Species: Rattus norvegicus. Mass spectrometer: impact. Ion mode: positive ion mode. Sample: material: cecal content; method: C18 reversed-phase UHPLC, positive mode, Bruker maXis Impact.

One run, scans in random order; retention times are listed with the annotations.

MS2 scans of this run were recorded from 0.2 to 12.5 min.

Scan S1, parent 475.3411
{95.0851, 145} <C7H11+>, {107.0864, 218} <C8H11+>, {109.1013, 151} <C8H13+>, {119.0857, 224} <C9H11+>, {121.1011, 148} <C9H13+>, {133.1006, 251} <C10H13+>, {135.1171, 261} <C10H15+>, {145.1008, 289} <C11H13+>, {147.1179, 251} <C11H15+>, {149.1323, 176} <C11H17+>, {159.1176, 324} <C12H15+>, {161.1329, 345} <C12H17+>, {163.1479, 185} <C12H19+>, {173.1335, 343} <C13H17+>, {175.1475, 300} <C13H19+>, {177.1289, 144}, {187.1494, 459} <C14H19+>, {189.1656, 170}, {199.1484, 175} <C15H19+>, {201.1642, 378} <C15H21+>, {215.1791, 160} <C16H23+>, {221.1535, 139} <C14H21O2+>, {233.1532, 235} <C15H21O2+>, {247.1699, 172} <C16H23O2+>, {303.1964, 146} <C19H27O3+>, {357.2793, 999} <C24H37O2+>, {358.2841, 303}, {437.3059, 142}
Call: C29H47O5+; most likely C29H46O5 as [M+H]+. No structure assigned. Confidence 0.83. RT 5.86 min.

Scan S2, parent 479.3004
{75.0252, 102}, {95.0848, 131} <C7H11+>, {107.0851, 95} <C8H11+>, {109.1003, 114}, {121.1013, 81} <C9H13+>, {133.0998, 108}, {135.1174, 93} <C10H15+>, {145.1004, 130} <C11H13+>, {147.1165, 143} <C11H15+>, {149.1337, 84}, {159.1174, 163} <C12H15+>, {161.1331, 155} <C12H17+>, {163.1110, 83} <C11H15O+>, {173.1335, 114} <C13H17+>, {175.1477, 104} <C13H19+>, {187.1499, 127}, {189.1653, 85}, {201.1637, 82} <C15H21+>, {241.1989, 90}, {251.1808, 367} <C19H23+>, {252.1817, 82}, {269.1910, 999} <C19H25O+>, {270.1941, 254}, {287.2010, 480} <C19H27O2+>, {305.2126, 183} <C19H29O3+>, {337.2545, 91} <C24H33O+>, {434.3288, 129}, {479.2990, 101} <C27H43O7+ (precursor)>
Call: C27H43O7+; most likely C27H42O7 as [M+H]+. No structure assigned. Class: Steroids and steroid derivatives. Confidence 0.93. RT 5.79 min.

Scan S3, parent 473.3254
{95.0855, 436} <C7H11+>, {107.0845, 458}, {109.1012, 439} <C8H13+>, {119.0858, 672} <C9H11+>, {121.1015, 655} <C9H13+>, {133.1014, 802} <C10H13+>, {135.1168, 398} <C10H15+>, {145.1019, 646} <C11H13+>, {147.1173, 688} <C11H15+>, {149.1333, 334} <C11H17+>, {157.1006, 342} <C12H13+>, {159.1180, 667}, {161.1324, 810} <C12H17+>, {163.1476, 493} <C12H19+>, {171.1169, 373} <C13H15+>, {173.1333, 763} <C13H17+>, {175.1139, 402}, {175.1498, 621}, {185.1330, 475} <C14H17+>, {187.1491, 829} <C14H19+>, {189.1643, 999} <C14H21+>, {199.1493, 404} <C15H19+>, {201.1280, 904} <C14H17O+>, {201.1639, 486} <C15H21+>, {203.1804, 586} <C15H23+>, {247.1325, 563} <C15H19O3+>, {437.3073, 338}, {455.3133, 470}
Call: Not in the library, but it fragments like Machaerogenin (CC1(CO)CC2C3=CCC4C5(C)CCC(O)C(C)(C)C5CCC4(C)C3(C)CCC23CC1OC3=O) offset by +1.9793 = +O -CH2. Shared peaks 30, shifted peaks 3. So [M+H]+ of C29H44O5. Treat the relationship as a lead only. RT 5.31 min.

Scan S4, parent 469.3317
{95.0859, 251} <C7H11+>, {105.0698, 240} <C8H9+>, {107.0851, 374} <C8H11+>, {109.1006, 384} <C8H13+>, {119.0859, 409} <C9H11+>, {121.1013, 429} <C9H13+>, {123.1154, 235}, {133.1006, 320} <C10H13+>, {135.1175, 578} <C10H15+>, {145.1017, 239} <C11H13+>, {147.1172, 586} <C11H15+>, {149.1330, 602} <C11H17+>, {159.1164, 370} <C12H15+>, {161.1330, 641} <C12H17+>, {173.1324, 919} <C13H17+>, {175.1482, 431} <C13H19+>, {185.1322, 274}, {187.1487, 999} <C14H19+>, {188.1518, 216}, {189.1635, 496} <C14H21+>, {191.1802, 740} <C14H23+>, {203.1806, 897} <C15H23+>, {205.1952, 315} <C15H25+>, {217.1949, 376} <C16H25+>, {219.1387, 615} <C14H19O2+>, {231.1392, 298} <C15H19O2+>, {233.1553, 640}, {469.3269, 330} <C30H45O4+ (precursor)>
Call: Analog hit: 3-O-acetyl-11-hydroxy-beta-boswellic acid | CC(=O)OC1CCC2(C)C(CCC3(C)C2C(O)C=C2C4C(C)C(C)CCC4(C)CCC23C)C1(C)C(=O)O | [M+H-H2O]+ | delta -28.0313 | -C2H4. (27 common, 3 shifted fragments) That gives C30H45O4+. Treat the relationship as a lead only. RT 6.24 min.

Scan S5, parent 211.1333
{79.0541, 138} <C6H7+>, {81.0700, 112} <C6H9+>, {91.0543, 157} <C7H7+>, {93.0701, 257} <C7H9+>, {95.0487, 52} <C6H7O+>, {95.0856, 101} <C7H11+>, {97.0633, 40}, {105.0451, 42}, {105.0694, 270} <C8H9+>, {107.0850, 330} <C8H11+>, {108.0884, 39}, {109.0661, 97}, {109.0998, 77}, {117.0700, 63} <C9H9+ (loss of C3H10O3)>, {119.0859, 411} <C9H11+ (loss of C3H8O3)>, {120.0887, 72}, {121.1010, 137} <C9H13+ (loss of C3H6O3)>, {123.1192, 56}, {129.0690, 37}, {131.0872, 81}, {133.1013, 999} <C10H13+ (loss of C2H6O3)>, {134.1065, 54}, {135.1172, 467} <C10H15+ (loss of C2H4O3)>, {145.1002, 62}, {147.1162, 61} <C11H15+ (loss of CH2O2 + H2O)>, {149.0951, 37}, {151.1139, 62}, {175.1490, 184}
Call: Ion formula C12H19O3+; adduct and structure open. Confidence 1.00. RT 3.99 min.
Candidates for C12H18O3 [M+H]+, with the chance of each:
  Jasmonic acid, CCC=CCC1C(=O)CCC1CC(=O)O: 0.18
  none of these: 0.82

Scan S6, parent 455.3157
{95.0850, 222}, {105.0702, 164} <C8H9+>, {107.0846, 267}, {119.0853, 315} <C9H11+>, {121.1012, 229} <C9H13+>, {131.0855, 178} <C10H11+>, {133.0993, 306}, {135.1154, 269}, {145.1019, 355} <C11H13+>, {147.1177, 428} <C11H15+>, {149.1314, 191}, {157.1008, 275} <C12H13+>, {159.1171, 999} <C12H15+>, {161.1329, 456} <C12H17+>, {163.1482, 364} <C12H19+>, {171.1183, 239}, {173.1331, 426} <C13H17+>, {175.1474, 551} <C13H19+>, {185.1322, 433} <C14H17+>, {187.1479, 622} <C14H19+>, {189.1279, 172} <C13H17O+>, {189.1650, 375} <C14H21+>, {199.1482, 291}, {201.1629, 308} <C15H21+>, {203.1417, 228}, {205.1581, 194} <C14H21O+>, {231.1386, 169}, {437.3054, 252}
Call: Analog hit: a known compound | C=C(C)C1CCC2(C(=O)O)CCC3(C)C(CCC4C5(C)CCC(=O)C(C)(C)C5C(O)CC43C)C12 | [M+H-H2O]+ | delta +1.9793 | +O -CH2. 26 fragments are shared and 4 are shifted. That gives C29H43O4+. The formula is firmer than the structure. RT 5.80 min.

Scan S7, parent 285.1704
{73.0650, 104} <C4H9O+>, {84.0824, 65}, {93.0707, 58} <C7H9+>, {95.0857, 101} <C7H11+>, {105.0692, 147} <C8H9+>, {107.0854, 131} <C8H11+>, {115.0736, 111}, {119.0854, 374} <C9H11+>, {120.0878, 75}, {121.1014, 142} <C9H13+>, {122.0992, 54}, {123.0797, 76} <C8H11O+>, {133.1016, 70} <C10H13+>, {145.1016, 67} <C11H13+>, {149.0960, 56} <C10H13O+>, {159.1176, 999} <C12H15+>, {160.1199, 118}, {161.0967, 62}, {161.1331, 257} <C12H17+>, {163.1114, 235} <C11H15O+>, {179.1081, 71}, {185.1327, 62} <C14H17+>, {189.1264, 77}, {203.1421, 151} <C14H19O+ (loss of CH6O4)>, {221.1534, 102} <C14H21O2+ (loss of CH2O2 + H2O)>, {225.0897, 61}, {239.1774, 122}, {283.1464, 53}
Call: Ion formula C15H25O5+; adduct and structure open. Confidence 1.00. RT 4.14 min.

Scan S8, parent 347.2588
{81.0702, 178} <C6H9+>, {93.0694, 205} <C7H9+>, {95.0859, 173} <C7H11+>, {105.0698, 261} <C8H9+>, {107.0849, 247} <C8H11+>, {109.1020, 195} <C8H13+>, {119.0867, 260}, {121.1021, 275} <C9H13+>, {133.1021, 264} <C10H13+>, {135.1170, 351} <C10H15+>, {145.1002, 267}, {147.1173, 588} <C11H15+>, {149.1322, 275} <C11H17+>, {159.1187, 287}, {161.1339, 781}, {163.1481, 162} <C12H19+>, {173.1321, 340} <C13H17+>, {174.1373, 97}, {175.1479, 274} <C13H19+>, {187.1475, 97} <C14H19+>, {193.1236, 257} <C12H17O2+>, {201.1648, 127} <C15H21+>, {219.1395, 96} <C14H19O2+>, {247.1697, 139} <C16H23O2+>, {255.2120, 999} <C19H27+ (loss of C3H8O3)>, {256.2122, 185}, {311.2373, 96} <C22H31O+ (loss of 2 H2O)>, {329.2503, 440}
Call: Ion formula C22H35O3+; adduct and structure open. Class: Steroids and steroid derivatives. Confidence 1.00. RT 5.53 min.
Candidates, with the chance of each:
  CC1C(=O)OC2CC3C4CCC5CC(O)CCC5(C)C4CCC3(C)C21 as [M+H]+: 0.13
  Dinordeoxycholic acid, CC(C(=O)O)C1CCC2C3CCC4CC(O)CCC4(C)C3CC(O)C12C as [M+H-H2O]+: 0.06
  Bis-nor-chenodeoxycholic-acid, CC(C(=O)O)C1CCC2C3C(O)CC4CC(O)CCC4(C)C3CCC12C as [M+H-H2O]+: 0.04
  none of these: 0.77

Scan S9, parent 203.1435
{91.0548, 79} <C7H7+>, {97.9666, 46}, {103.0546, 43} <C8H7+>, {105.0695, 88} <C8H9+ (loss of C6H10O)>, {115.0533, 42}, {117.0687, 62}, {119.0863, 999} <C9H11+ (loss of C5H8O)>, {129.0707, 107} <C10H9+ (loss of C4H10O)>, {130.0760, 80}, {131.0853, 72} <C10H11+ (loss of C4H8O)>, {143.0826, 50}, {144.0938, 342} <C11H12+•>, {145.1012, 50} <C11H13+ (loss of C3H6O)>, {158.0777, 45}, {159.1165, 505} <C12H15+ (loss of C2H4O)>, {160.1207, 72}, {161.0954, 40} <C11H13O+ (loss of C3H6)>, {174.0919, 135}
Call: Ion formula C14H19O+; adduct and structure open. Confidence 0.99. RT 4.15 min.

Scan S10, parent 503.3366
{107.0848, 409} <C8H11+>, {119.0859, 377} <C9H11+>, {121.1013, 319} <C9H13+>, {131.0853, 302} <C10H11+>, {133.1009, 410} <C10H13+>, {135.1165, 345} <C10H15+>, {145.1023, 610} <C11H13+>, {147.1169, 641} <C11H15+>, {149.1327, 314} <C11H17+>, {157.1018, 606} <C12H13+>, {159.1171, 686} <C12H15+>, {161.1324, 471} <C12H17+>, {171.1167, 373} <C13H15+>, {173.1334, 999} <C13H17+>, {175.1481, 574} <C13H19+>, {185.1324, 431} <C14H17+>, {187.1495, 553}, {189.1653, 420}, {199.1495, 389}, {201.1650, 511} <C15H21+>, {217.1579, 279}, {221.1544, 473} <C14H21O2+>, {229.1590, 396}, {247.1715, 411}, {421.3065, 380}, {449.3032, 298}, {467.3174, 473} <C30H43O4+ (loss of 2 H2O)>, {501.2893, 302}
Call: [M+H]+ of C30H46O6. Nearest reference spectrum ilexgeninA, C12CCC3(C)C(CC=C4C5C(C(=O)O)(CCC(C)C5(C)O)CCC43C)C1(C)CCC(O)C2(C)C(=O)O; the fit is partial, so an isomer is as likely. Compound class: Prenol lipids. RT 5.56 min.

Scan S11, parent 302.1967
{84.0809, 346} <C5H10N+>, {86.0960, 108} <C5H12N+>, {93.0701, 108} <C7H9+>, {100.0750, 393} <C5H10NO+>, {101.0598, 195} <C5H9O2+>, {110.0704, 167}, {112.0758, 971} <C6H10NO+>, {120.0811, 135} <C8H10N+>, {121.1020, 97} <C9H13+>, {140.0705, 536} <C7H10NO2+>, {144.1028, 111} <C7H14NO2+>, {149.0972, 305} <C10H13O+>, {156.0798, 128}, {156.1048, 104}, {159.0931, 157}, {166.1228, 281} <C10H16NO+>, {168.1015, 133} <C9H14NO2+>, {184.1329, 580} <C10H18NO2+>, {200.1080, 267} <C13H14NO+>, {202.1435, 145} <C10H20NO3+>, {220.1706, 110} <C14H22NO+ (loss of CH6O4)>, {238.1794, 393} <C14H24NO2+ (loss of CH2O2 + H2O)>, {248.1682, 105}, {266.1756, 638} <C15H24NO3+ (loss of 2 H2O)>, {267.1781, 122}, {284.1881, 111}, {300.1597, 225}, {302.1956, 999} <C15H28NO5+ (precursor)>
Call: Ion formula C15H28NO5+; adduct and structure open. Confidence 0.92. RT 3.85 min.

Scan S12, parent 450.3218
{105.0694, 302} <C8H9+>, {107.0852, 244} <C8H11+>, {121.1006, 313} <C9H13+>, {133.1021, 263} <C10H13+>, {135.1159, 517}, {147.1178, 389} <C11H15+>, {149.1335, 302} <C11H17+>, {161.1335, 604} <C12H17+>, {163.1468, 291}, {175.1483, 262} <C13H19+>, {177.1279, 333} <C12H17O+>, {187.1481, 258} <C14H19+>, {189.1634, 319} <C14H21+>, {201.1647, 380} <C15H21+>, {225.1636, 258} <C17H21+>, {271.2086, 330}, {339.2693, 999} <C24H35O+>, {355.2636, 288} <C24H35O2+ (loss of C2H9NO3)>, {357.2779, 909} <C24H37O2+ (loss of C2H7NO3)>, {358.2826, 391}, {373.2726, 459} <C24H37O3+ (loss of C2H7NO2)>, {413.2395, 778}, {414.3012, 549} <C26H40NO3+ (loss of 2 H2O)>, {415.3065, 347} <C26H41NO3+•>, {431.2424, 938}, {432.2485, 274}, {447.2359, 244}, {448.2462, 257}
Call: Ion formula C26H44NO5+; adduct and structure open. Class: Steroids and steroid derivatives. Confidence 0.99. RT 6.06 min.

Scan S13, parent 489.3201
{105.0696, 352} <C8H9+>, {107.0861, 263} <C8H11+>, {119.0857, 498} <C9H11+>, {121.1012, 337} <C9H13+>, {131.0856, 311} <C10H11+>, {133.1009, 450} <C10H13+>, {145.1021, 693} <C11H13+>, {147.1178, 388} <C11H15+>, {157.1013, 381} <C12H13+>, {159.1167, 971} <C12H15+>, {161.1332, 999} <C12H17+>, {171.1169, 431} <C13H15+>, {173.1325, 695} <C13H17+>, {175.1485, 348} <C13H19+>, {177.1281, 308}, {185.1330, 442} <C14H17+>, {187.1490, 627} <C14H19+>, {189.1289, 383}, {189.1647, 286} <C14H21+>, {191.1444, 305} <C13H19O+>, {197.1326, 354} <C15H17+>, {201.1286, 283} <C14H17O+>, {201.1647, 422} <C15H21+>, {205.1229, 271}, {215.1447, 358}, {425.3052, 275} <C28H41O3+ (loss of CH2O2 + H2O)>, {435.2901, 269} <C29H39O3+ (loss of 3 H2O)>, {453.2994, 334} <C29H41O4+ (loss of 2 H2O)>
Call: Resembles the [M+H]+ spectrum of a known compound (CC1CCC2(C(=O)O)CCC3(C)C(=CCC4C5(C)C(O)C(O)C(O)C(C)(C)C5CCC43C)C2C1(C)O, m/z 505.3524); the precursor differs by -CH4. (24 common, 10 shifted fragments) Ion C29H45O6+, neutral C29H44O6. The link is tentative. RT 5.13 min.

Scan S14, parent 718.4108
{86.0953, 171}, {120.0805, 221} <C8H10N+>, {129.1024, 162} <C6H13N2O+>, {157.0988, 130}, {159.1145, 146}, {167.0831, 282}, {185.0926, 616} <C8H13N2O3+>, {213.1611, 178} <C11H21N2O2+>, {219.1488, 325} <C13H19N2O+>, {247.1434, 268} <C14H19N2O2+>, {270.1786, 142} <C8H24N5O5+>, {280.1679, 600}, {281.1665, 142} <C18H21N2O+>, {298.1765, 818}, {299.1816, 233}, {353.0988, 161}, {369.2495, 188}, {397.2468, 428}, {398.2475, 117}, {413.2176, 131}, {431.2294, 129}, {472.2769, 999} <C21H38N5O7+>, {473.2789, 319}, {526.3027, 211}, {544.3172, 298} <C33H42N3O4+>, {545.3152, 110} <C32H41N4O4+>, {643.3801, 192} <C33H51N6O7+ (loss of C2H5NO2)>, {718.4179, 178} <C35H56N7O9+ (precursor)>
Call: C35H56N7O9+; most likely C35H55N7O9 as [M+H]+. No structure assigned. Class: Polypeptides. Confidence 0.93. RT 4.45 min.
Candidates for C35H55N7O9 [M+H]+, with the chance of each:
  CC(C)CC(NC(=O)C(CO)NC(=O)C1CCCN1C(=O)C(Cc1ccccc1)NC(=O)C(N)C(C)C)C(=O)NC(C(=O)NCC(=O)O)C(C)C (in silico): 0.14
  none of these: 0.86

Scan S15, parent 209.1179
{67.0558, 83}, {79.0543, 175} <C6H7+>, {81.0690, 75} <C6H9+>, {91.0553, 102} <C7H7+>, {93.0692, 351} <C7H9+>, {105.0689, 172}, {107.0838, 196}, {115.0551, 54} <C9H7+ (loss of C3H10O3)>, {117.0715, 79}, {119.0840, 270}, {121.1014, 999} <C9H13+ (loss of C3H4O3)>, {122.1018, 77}, {130.0765, 70}, {131.0861, 203} <C10H11+ (loss of C2H6O3)>, {133.1015, 48} <C10H13+ (loss of C2H4O3)>, {135.0798, 58} <C9H11O+ (loss of C3H6O2)>, {135.1172, 183} <C10H15+ (loss of C2H2O3)>, {145.1013, 240} <C11H13+ (loss of CH2O2 + H2O)>, {147.0828, 48}, {149.0967, 205} <C10H13O+ (loss of C2H4O2)>, {163.1121, 349} <C11H15O+ (loss of CH2O2)>, {164.1191, 54}, {173.0946, 48}
Call: Ion formula C12H17O3+; adduct and structure open. Confidence 1.00. RT 3.93 min.

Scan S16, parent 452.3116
{83.0595, 17} <C4H7N2+>, {84.0805, 8}, {93.0452, 9} <C5H5N2+>, {95.0597, 29} <C5H7N2+>, {110.0714, 405} <C5H8N3+>, {111.0545, 12}, {111.0749, 22}, {112.0865, 27} <C5H10N3+>, {113.0958, 10}, {133.1039, 12}, {135.1165, 12}, {139.0492, 14}, {140.0696, 10}, {156.0774, 348} <C6H10N3O2+>, {157.0803, 20}, {159.1162, 13}, {173.1319, 9}, {185.1325, 10}, {268.1658, 9}, {404.2920, 23}, {406.3069, 246} <C23H40N3O3+ (loss of CH2O2)>, {407.3090, 75}, {408.3194, 56}, {409.3228, 15}, {434.3044, 18} <C24H40N3O4+ (loss of H2O)>, {449.2798, 12}, {450.2974, 84}, {452.3122, 999} <C24H42N3O5+ (precursor)>
Call: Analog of FA 18:2 amide of histidine; mass difference +34.0055, +H2O2. (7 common, 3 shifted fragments) Ion C24H42N3O5+, neutral C24H41N3O5. Treat the relationship as a lead only. RT 4.97 min.

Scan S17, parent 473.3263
{95.0851, 343} <C7H11+>, {107.0848, 341} <C8H11+>, {119.0860, 488} <C9H11+>, {121.1008, 345} <C9H13+>, {131.0860, 232} <C10H11+>, {133.1009, 438} <C10H13+>, {135.1183, 246}, {145.1013, 373} <C11H13+>, {147.1165, 387} <C11H15+>, {157.1021, 302} <C12H13+>, {159.1167, 999} <C12H15+>, {161.1329, 712} <C12H17+>, {173.1329, 615} <C13H17+>, {175.1484, 499} <C13H19+>, {177.1636, 273} <C13H21+>, {185.1313, 263}, {187.1480, 587} <C14H19+>, {189.1627, 329}, {199.1490, 359} <C15H19+>, {201.1646, 390} <C15H21+>, {213.1634, 270} <C16H21+>, {217.1588, 297} <C15H21O+>, {219.1371, 230} <C14H19O2+>, {219.1749, 313} <C15H23O+>, {397.2740, 596} <C26H37O3+ (loss of C3H8O2)>, {431.2767, 261}, {437.3065, 337} <C29H41O3+ (loss of 2 H2O)>, {455.3140, 524} <C29H43O4+ (loss of H2O)>
Call: Ion formula C29H45O5+; adduct and structure open. Confidence 1.00. RT 5.66 min.

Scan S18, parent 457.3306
{95.0855, 336} <C7H11+>, {105.0706, 247} <C8H9+>, {107.0855, 359} <C8H11+>, {109.1006, 234} <C8H13+>, {119.0857, 408} <C9H11+>, {121.1000, 234}, {133.1012, 451} <C10H13+>, {135.1174, 250} <C10H15+>, {145.1009, 442} <C11H13+>, {147.1174, 588} <C11H15+>, {149.1319, 310} <C11H17+>, {159.1175, 829} <C12H15+>, {161.1322, 555} <C12H17+>, {163.1488, 548} <C12H19+>, {171.1169, 364} <C13H15+>, {173.1328, 662} <C13H17+>, {175.1473, 514} <C13H19+>, {185.1327, 638} <C14H17+>, {187.1488, 999} <C14H19+>, {189.1639, 380} <C14H21+>, {199.1484, 275} <C15H19+>, {201.1641, 415} <C15H21+>, {205.1581, 220} <C14H21O+>, {215.1807, 226}, {227.1788, 228} <C17H23+>, {233.1546, 383} <C15H21O2+>, {437.3060, 274}, {439.3192, 341} <C29H43O3+ (loss of H2O)>
Call: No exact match. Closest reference: arjunic acid, CC1(C)CCC2(C(=O)O)CCC3(C)C(=CCC4C5(C)CC(O)C(O)C(C)(C)C5CCC43C)C2C1O ([M+H-H2O]+ 471.3469), shifted by -14.0157 (-CH2). (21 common, 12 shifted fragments) Ion formula C29H45O4+. The formula is firmer than the structure. RT 5.83 min.

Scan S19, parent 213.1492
{77.0381, 59} <C6H5+>, {79.0535, 213} <C6H7+>, {81.0705, 118} <C6H9+>, {83.0474, 46}, {84.9598, 52}, {91.0546, 105} <C7H7+>, {93.0699, 296} <C7H9+>, {95.0852, 111} <C7H11+>, {97.0660, 91}, {105.0454, 78}, {105.0693, 120} <C8H9+>, {107.0852, 219} <C8H11+>, {109.0645, 76} <C7H9O+>, {119.0867, 59}, {121.1042, 77}, {123.0808, 44} <C8H11O+ (loss of C4H10O2)>, {130.0682, 44}, {131.0860, 53} <C10H11+ (loss of C2H10O3)>, {133.1001, 214}, {134.1008, 55}, {135.0821, 45}, {135.1170, 999} <C10H15+ (loss of C2H6O3)>, {136.1214, 153}, {146.0602, 64}, {151.1131, 106}
Call: Ion formula C12H21O3+; adduct and structure open. Confidence 1.00. RT 3.96 min.
Candidates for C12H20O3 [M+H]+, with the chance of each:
  Dihydrojasmonic Acid, CCCCCC1C(=O)CCC1CC(=O)O: 0.19
  none of these: 0.81

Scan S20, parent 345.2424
{105.0699, 311} <C8H9+>, {107.0853, 332} <C8H11+>, {109.1011, 308} <C8H13+>, {119.0852, 492} <C9H11+>, {121.1005, 567} <C9H13+>, {131.0848, 347} <C10H11+>, {133.1009, 399} <C10H13+>, {135.1161, 262} <C10H15+>, {145.1021, 559} <C11H13+>, {147.1165, 515} <C11H15+>, {157.1018, 300} <C12H13+>, {159.1165, 946} <C12H15+>, {161.1321, 618} <C12H17+>, {171.1158, 288}, {173.1336, 388} <C13H17+>, {175.1489, 191} <C13H19+>, {185.1344, 284}, {187.1478, 211} <C14H19+>, {197.1328, 229} <C15H17+>, {199.1480, 300} <C15H19+>, {211.1495, 229} <C16H19+>, {213.1646, 217} <C16H21+>, {253.1940, 999}, {254.2008, 511}, {271.2077, 310}, {281.2293, 323}, {286.2383, 204}, {327.2333, 874} <C22H31O2+ (loss of H2O)>
Call: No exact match. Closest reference: 1beta,3alpha,7alpha-Trihydroxy-5beta-cholan-24-oic Acid, CC(CCC(=O)O)C1CCC2C3C(O)CC4CC(O)CC(O)C4(C)C3CCC12C ([M+H-2H2O]+ 373.2737), shifted by -28.0313 (-C2H4). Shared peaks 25, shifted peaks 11. Ion formula C22H33O3+. The link is tentative. RT 5.01 min.

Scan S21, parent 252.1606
{122.0601, 54} <C7H8NO+>, {123.0673, 24}, {136.0782, 34}, {148.0761, 105} <C9H10NO+>, {149.0835, 266} <C9H11NO+•>, {150.0873, 41}, {150.1287, 60} <C10H16N+>, {177.0788, 29}, {179.1306, 31}, {206.1543, 999} <C13H20NO+ (loss of CH2O2)>, {207.1583, 133}, {208.1583, 20}, {234.1497, 205} <C14H20NO2+ (loss of H2O)>, {235.1533, 47}, {250.1800, 24}, {252.1607, 144} <C14H22NO3+ (precursor)>
Call: C14H22NO3+; most likely C14H21NO3 as [M+H]+. No structure assigned. Confidence 0.96. RT 4.18 min.
